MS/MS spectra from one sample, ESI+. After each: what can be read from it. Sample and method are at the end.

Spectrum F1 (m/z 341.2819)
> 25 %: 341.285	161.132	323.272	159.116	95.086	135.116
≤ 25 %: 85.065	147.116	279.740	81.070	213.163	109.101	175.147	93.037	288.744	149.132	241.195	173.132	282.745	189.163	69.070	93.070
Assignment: Composition C24H37O+; not identified further. (p = 1.00). Eluted at 1426 s.
Fragment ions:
69.070 C5H9+
81.070 C6H9+
85.065 C5H9O+
93.070 C7H9+
95.086 C7H11+
109.101 C8H13+
135.116 C10H15+
147.116 C11H15+
149.132 C11H17+
159.116 C12H15+
161.132 C12H17+
173.132 C13H17+
175.147 C13H19+
189.163 C14H21+
213.163 C16H21+
241.195 C18H25+
323.272 C24H35+ (loss of H2O)
341.285 precursor

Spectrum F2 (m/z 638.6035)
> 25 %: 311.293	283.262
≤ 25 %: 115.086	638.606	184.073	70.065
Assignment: Composition C40H80NO4+; not identified further. (p = 0.95). Eluted at 1450 s.
Fragment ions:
283.262 C18H35O2+
311.293 C20H39O2+
638.606 precursor

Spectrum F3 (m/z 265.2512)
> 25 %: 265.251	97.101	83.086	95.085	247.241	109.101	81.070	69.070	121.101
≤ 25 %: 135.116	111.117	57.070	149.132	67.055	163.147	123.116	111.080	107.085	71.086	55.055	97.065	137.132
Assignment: FA 18:1, C18H34O2, [M+H-H2O]+ (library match). Eluted at 1494 s.
Fragment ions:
55.055 C4H7+
57.070 C4H9+
67.055 C5H7+
69.070 C5H9+
71.086 C5H11+
81.070 C6H9+
83.086 C6H11+
95.085 C7H11+
97.065 C6H9O+
97.101 C7H13+
107.085 C8H11+
109.101 C8H13+
111.080 C7H11O+
111.117 C8H15+
121.101 C9H13+
123.116 C9H15+
135.116 C10H15+
137.132 C10H17+
149.132 C11H17+
163.147 C12H19+
247.241 C18H31+ (loss of H2O)
265.251 precursor

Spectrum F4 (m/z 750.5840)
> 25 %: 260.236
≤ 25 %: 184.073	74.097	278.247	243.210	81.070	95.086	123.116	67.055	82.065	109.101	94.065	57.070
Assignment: Composition C44H80NO8+; not identified further. (p = 0.98). Eluted at 1420 s.
Fragment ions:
57.070 C4H9+
67.055 C5H7+
74.097 C4H12N+
81.070 C6H9+
82.065 C5H8N+
94.065 C6H8N+
95.086 C7H11+
109.101 C8H13+
123.116 C9H15+
184.073 C9H12O4+•
243.210 C18H27+
260.236 C18H30N+
278.247 C18H32NO+

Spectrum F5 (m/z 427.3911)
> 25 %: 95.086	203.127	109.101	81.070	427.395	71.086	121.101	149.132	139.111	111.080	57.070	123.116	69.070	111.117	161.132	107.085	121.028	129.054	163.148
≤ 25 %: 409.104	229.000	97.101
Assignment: Composition C30H51O+; not identified further. (p = 1.00). Eluted at 1444 s.
Fragment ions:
57.070 C4H9+
69.070 C5H9+
71.086 C5H11+
81.070 C6H9+
95.086 C7H11+
97.101 C7H13+
107.085 C8H11+
109.101 C8H13+
111.080 C7H11O+
111.117 C8H15+
121.101 C9H13+
123.116 C9H15+
139.111 C9H15O+
149.132 C11H17+
161.132 C12H17+
163.148 C12H19+
427.395 precursor

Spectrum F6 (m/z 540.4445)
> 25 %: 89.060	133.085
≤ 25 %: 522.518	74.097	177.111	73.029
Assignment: C28H62NO8+; most likely C28H58O8 as [M+NH4]+. No structure assigned. Likely class: Organooxygen compounds. (p = 0.91). Eluted at 1473 s.
Structure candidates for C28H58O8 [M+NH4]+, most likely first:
CCCCCCCCCCCCCCOCCOCCOCCOCCOCCOCCOCCO: 38%
CCCCCCCCCCCCC(C)OCCOCCOCCOCCOCCOCCOCCO (in silico): 8%
other: 54%
Fragment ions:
73.029 C3H5O2+

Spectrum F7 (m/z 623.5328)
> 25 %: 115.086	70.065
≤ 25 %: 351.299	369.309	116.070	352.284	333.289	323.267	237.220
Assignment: C37H71N2O5+; most likely C37H70N2O5 as [M+H]+. No structure assigned. (p = 0.96). Eluted at 1433 s.
Structure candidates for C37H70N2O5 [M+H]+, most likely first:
CCCCCCC=CCCCCCCCC(=O)OC(CCCCCCCCCCCCC)CC(=O)NC(CCCN)C(=O)O (in silico): 12%
CCCCCCC=CCCCCCCCC(=O)OC(CCCCCCCC)CCCCCCC(=O)NC(CCCN)C(=O)O: 10%
CCCCCCC=CCCCCCCCC(=O)OC(CCCCCCC)CCCCCCCC(=O)NC(CCCN)C(=O)O (in silico): 3%
other: 75%
Fragment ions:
70.065 C4H8N+
115.086 C5H11N2O+
116.070 C5H10NO2+
237.220 C16H29O+
333.289 C21H37N2O+
351.299 C21H39N2O2+
352.284 C21H38NO3+
369.309 C21H41N2O3+

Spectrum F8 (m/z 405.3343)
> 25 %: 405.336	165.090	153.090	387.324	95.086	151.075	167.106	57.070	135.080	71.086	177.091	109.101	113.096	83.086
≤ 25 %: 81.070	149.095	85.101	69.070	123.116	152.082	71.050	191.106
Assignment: Best ion formula, uncertain: C26H45O3+. (p = 0.84). Eluted at 1434 s.
Fragment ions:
57.070 C4H9+
69.070 C5H9+
71.050 C4H7O+
71.086 C5H11+
81.070 C6H9+
83.086 C6H11+
85.101 C6H13+
95.086 C7H11+
109.101 C8H13+
113.096 C7H13O+
123.116 C9H15+
135.080 C9H11O+
149.095 C10H13O+
151.075 C9H11O2+
152.082 C9H12O2+•
153.090 C9H13O2+
165.090 C10H13O2+
167.106 C10H15O2+
177.091 C11H13O2+
191.106 C12H15O2+
387.324 C26H43O2+ (loss of H2O)
405.336 precursor

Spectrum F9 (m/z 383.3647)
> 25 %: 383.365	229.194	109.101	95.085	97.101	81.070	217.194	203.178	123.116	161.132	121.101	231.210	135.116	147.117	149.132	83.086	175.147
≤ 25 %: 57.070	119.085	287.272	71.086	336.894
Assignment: Composition C28H47+; not identified further. (p = 0.97). Eluted at 1491 s.
Fragment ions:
57.070 C4H9+
71.086 C5H11+
81.070 C6H9+
83.086 C6H11+
95.085 C7H11+
97.101 C7H13+
109.101 C8H13+
119.085 C9H11+
121.101 C9H13+
123.116 C9H15+
135.116 C10H15+
147.117 C11H15+
149.132 C11H17+
161.132 C12H17+
175.147 C13H19+
203.178 C15H23+
217.194 C16H25+
229.194 C17H25+
231.210 C17H27+
287.272 C21H35+ (loss of C7H12)
383.365 precursor

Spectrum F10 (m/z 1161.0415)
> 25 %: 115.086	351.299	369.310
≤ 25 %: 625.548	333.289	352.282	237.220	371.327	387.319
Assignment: No annotation. Eluted at 1411 s.

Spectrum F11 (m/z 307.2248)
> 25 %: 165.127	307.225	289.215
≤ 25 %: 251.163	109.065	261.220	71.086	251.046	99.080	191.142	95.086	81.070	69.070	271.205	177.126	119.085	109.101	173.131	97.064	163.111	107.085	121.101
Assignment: Composition C19H31O3+; not identified further. (p = 1.00). Eluted at 1445 s.
Fragment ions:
69.070 C5H9+
71.086 C5H11+
81.070 C6H9+
95.086 C7H11+
97.064 C6H9O+
99.080 C6H11O+
107.085 C8H11+
109.065 C7H9O+
109.101 C8H13+
119.085 C9H11+
121.101 C9H13+
163.111 C11H15O+
165.127 C11H17O+
173.131 C13H17+
177.126 C12H17O+
191.142 C13H19O+
251.163 C15H23O3+ (loss of C4H8)
261.220 C18H29O+ (loss of CH2O2)
271.205 C19H27O+ (loss of 2 H2O)
289.215 C19H29O2+ (loss of H2O)
307.225 precursor

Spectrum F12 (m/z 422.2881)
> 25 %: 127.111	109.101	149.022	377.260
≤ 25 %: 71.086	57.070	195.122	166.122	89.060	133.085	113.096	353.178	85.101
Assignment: Composition C24H40NO5+; not identified further. (p = 0.94). Eluted at 1422 s.
Structure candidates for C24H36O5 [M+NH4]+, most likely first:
CCCCC(CC)COC(=O)c1ccccc1C(=O)OCC(CC)CCC(C)=O (in silico): 11%
other: 89%
Fragment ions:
57.070 C4H9+
71.086 C5H11+
85.101 C6H13+
109.101 C8H13+
113.096 C7H13O+
127.111 C8H15O+
149.022 C8H5O3+
166.122 C10H16NO+
195.122 C8H19O5+

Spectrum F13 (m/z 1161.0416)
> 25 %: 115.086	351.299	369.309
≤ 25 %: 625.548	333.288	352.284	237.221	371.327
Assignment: Unknown. Eluted at 1484 s.

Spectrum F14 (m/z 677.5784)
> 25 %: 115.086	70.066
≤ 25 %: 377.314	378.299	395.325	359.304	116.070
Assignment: C41H77N2O5+; most likely C41H76N2O5 as [M+H]+. No structure assigned. (p = 0.90). Eluted at 1396 s.
Structure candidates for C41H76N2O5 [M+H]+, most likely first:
CCCCCCCCC=CCCCCCCCC(=O)OC(C=CCCCCCCCC)CCCCCCC(=O)NC(CCCN)C(=O)O: 6%
CCCCCCCCC=CCCCCCCCC(=O)OC(CCCCCC=CCCCCCCCC)CC(=O)NC(CCCN)C(=O)O (in silico): 5%
other: 89%
Fragment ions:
70.066 C4H8N+
115.086 C5H11N2O+
116.070 C5H10NO2+
359.304 C23H39N2O+
377.314 C23H41N2O2+
378.299 C23H40NO3+
395.325 C23H43N2O3+

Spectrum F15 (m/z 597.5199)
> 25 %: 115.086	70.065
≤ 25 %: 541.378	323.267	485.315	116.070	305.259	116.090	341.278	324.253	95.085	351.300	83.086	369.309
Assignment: C35H69N2O5+; most likely C35H68N2O5 as [M+H]+. No structure assigned. Likely class: Carboxylic acids and derivatives. (p = 0.96). Eluted at 1462 s.
Structure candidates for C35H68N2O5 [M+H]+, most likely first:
CCCCCCCCCCCCCCCC(=O)OC(CCCCCCCCCCC)CC(=O)NC(CCCN)C(=O)O (in silico): 17%
CCCCCCCCCCCCCCCC(=O)OC(CCCCCC)CCCCCCC(=O)NC(CCCN)C(=O)O: 13%
other: 70%
Fragment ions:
70.065 C4H8N+
83.086 C6H11+
95.085 C7H11+
115.086 C5H11N2O+
116.070 C5H10NO2+
305.259 C19H33N2O+
324.253 C19H34NO3+
351.300 C21H39N2O2+

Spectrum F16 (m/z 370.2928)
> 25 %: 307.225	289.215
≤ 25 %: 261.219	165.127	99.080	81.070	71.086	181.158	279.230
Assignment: C21H40NO4+; most likely C21H36O4 as [M+NH4]+. No structure assigned. (p = 0.94). Eluted at 1446 s.
Fragment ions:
71.086 C5H11+
81.070 C6H9+
99.080 C6H11O+
165.127 C11H17O+
181.158 C12H21O+
279.230 C18H31O2+ (loss of C3H9NO2)
289.215 C19H29O2+ (loss of C2H11NO2)
307.225 C19H31O3+ (loss of C2H9NO)

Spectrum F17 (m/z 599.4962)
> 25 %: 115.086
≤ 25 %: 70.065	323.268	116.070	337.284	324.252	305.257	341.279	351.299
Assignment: C34H67N2O6+; most likely C34H66N2O6 as [M+H]+. No structure assigned. Likely class: Carboxylic acids and derivatives. (p = 0.99). Eluted at 1489 s.
Fragment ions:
70.065 C4H8N+
115.086 C5H11N2O+
116.070 C5H10NO2+
305.257 C19H33N2O+
323.268 C19H35N2O2+
324.252 C19H34NO3+
337.284 C20H37N2O2+
341.279 C19H37N2O3+
351.299 C21H39N2O2+

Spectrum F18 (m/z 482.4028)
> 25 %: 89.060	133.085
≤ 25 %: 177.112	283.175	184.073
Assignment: C25H56NO7+; most likely C25H52O7 as [M+NH4]+. No structure assigned. (p = 0.91). Eluted at 1408 s.
Structure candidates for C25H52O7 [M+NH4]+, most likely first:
CCCCCCCCCCCCCOCCOCCOCCOCCOCCOCCO: 21%
CCCCCCCCCCCC(C)OCCOCCOCCOCCOCCOCCO (in silico): 12%
CC(C)CCCCCCCCCCOCCOCCOCCOCCOCCOCCO: 3%
other: 64%
Fragment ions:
283.175 C12H27O7+

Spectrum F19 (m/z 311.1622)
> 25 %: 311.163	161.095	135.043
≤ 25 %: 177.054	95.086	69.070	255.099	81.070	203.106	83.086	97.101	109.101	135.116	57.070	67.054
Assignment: Formula C20H22O3, ion [M+H]+. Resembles Avobenzone (COc1ccc(C(=O)CC(=O)c2ccc(C(C)(C)C)cc2)cc1) but not peak for peak; possibly an isomer. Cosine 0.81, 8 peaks. Eluted at 1447 s.
Fragment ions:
95.086 C7H11+
97.101 C7H13+
109.101 C8H13+
135.043 C8H7O2+
135.116 C10H15+
161.095 C11H13O+
177.054 C10H9O3+
203.106 C13H15O2+
311.163 precursor

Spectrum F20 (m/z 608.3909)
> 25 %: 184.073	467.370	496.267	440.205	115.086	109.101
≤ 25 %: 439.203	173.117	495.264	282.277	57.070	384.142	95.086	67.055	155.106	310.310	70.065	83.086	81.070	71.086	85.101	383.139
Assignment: Composition C30H59NO9P+; not identified further. Likely class: Glycerophospholipids. (p = 0.93). Eluted at 1448 s.
Fragment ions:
57.070 C4H9+
67.055 C5H7+
70.065 C4H8N+
71.086 C5H11+
81.070 C6H9+
83.086 C6H11+
85.101 C6H13+
95.086 C7H11+
109.101 C8H13+
155.106 C9H15O2+
173.117 C9H17O3+
184.073 C5H15NO4P+
310.310 C20H40NO+
384.142 C14H27NO9P+
440.205 C18H35NO9P+
496.267 C22H43NO9P+

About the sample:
Organism or sample type: Polaribacter porphyrae
Acquired on: Q Exactive Plus
Preparation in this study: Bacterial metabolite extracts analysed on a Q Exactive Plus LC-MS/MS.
Setting: Wadden Sea isolate
Material: bacterial metabolite extract
Project: microbeMASST submission MPI Bremen
Keywords: Bacteria, Metabolite extract
Accession: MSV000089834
